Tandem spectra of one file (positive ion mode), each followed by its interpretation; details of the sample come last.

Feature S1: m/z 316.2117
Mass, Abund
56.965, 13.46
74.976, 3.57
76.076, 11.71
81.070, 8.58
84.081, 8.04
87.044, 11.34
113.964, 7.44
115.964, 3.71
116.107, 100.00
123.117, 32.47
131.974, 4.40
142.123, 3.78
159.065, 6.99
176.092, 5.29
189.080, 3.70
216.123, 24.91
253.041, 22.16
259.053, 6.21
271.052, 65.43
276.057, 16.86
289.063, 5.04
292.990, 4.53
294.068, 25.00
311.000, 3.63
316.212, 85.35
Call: C16H30NO5+; most likely C16H29NO5 as [M+H]+. No structure assigned. Estimated probability 0.95. Eluted at 90 s.
Peak assignments: 316.212 = C16H30NO5+ precursor; 216.123 = C10H18NO4+ loss of C6H12O; 176.092 = C7H14NO4+ loss of C9H16O; 159.065 = C7H11O4+ loss of C9H19NO; 123.117 = C9H15+ loss of C7H15NO5; 116.107 = C6H14NO+; 87.044 = C4H7O2+; 84.081 = C5H10N+; 81.070 = C6H9+; 76.076 = C3H10NO+

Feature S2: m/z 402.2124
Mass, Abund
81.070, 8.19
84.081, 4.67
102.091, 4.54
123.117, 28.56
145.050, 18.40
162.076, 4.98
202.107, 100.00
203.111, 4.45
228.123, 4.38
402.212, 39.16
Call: C19H32NO8+; most likely C19H31NO8 as [M+H]+. No structure assigned. Estimated probability 0.98. Eluted at 93 s.
Structure candidates for C19H31NO8 [M+H]+, most likely first: CC1(C)CC(OC(=O)CCC(=O)O)CC(C)(C)N1CCOC(=O)CCC(=O)O (in silico), p=22%; not listed, p=78%
Peak assignments: 402.212 = C19H32NO8+ precursor; 228.123 = C11H18NO4+ loss of C8H14O4; 202.107 = C9H16NO4+; 162.076 = C6H12NO4+; 145.050 = C6H9O4+; 123.117 = C9H15+; 102.091 = C5H12NO+; 84.081 = C5H10N+; 81.070 = C6H9+

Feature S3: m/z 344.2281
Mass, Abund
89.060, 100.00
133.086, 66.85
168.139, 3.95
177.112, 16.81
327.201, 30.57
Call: [M+NH4]+ of C14H30O8: heptaethylene glycol, OCCOCCOCCOCCOCCOCCOCCO. Estimated probability 0.96. Eluted at 101 s.
Structure candidates for C14H30O8 [M+NH4]+, most likely first: heptaethylene glycol, OCCOCCOCCOCCOCCOCCOCCO, p=96%; not listed, p=4%
Peak assignments: 327.201 = C14H31O8+ loss of NH3; 177.112 = C8H17O4+ (piece *CCOCCOCCOCCO); 133.086 = C6H13O3+ (piece *CCOCCOCCO); 89.060 = C4H9O2+ (piece *CCOCCO)

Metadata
Source given for the study: environmental samples
MS platform: Q Exactive
Preparation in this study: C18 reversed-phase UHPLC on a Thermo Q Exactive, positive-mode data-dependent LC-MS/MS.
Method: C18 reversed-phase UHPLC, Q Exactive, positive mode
Project: EMP 500 Metabolomics
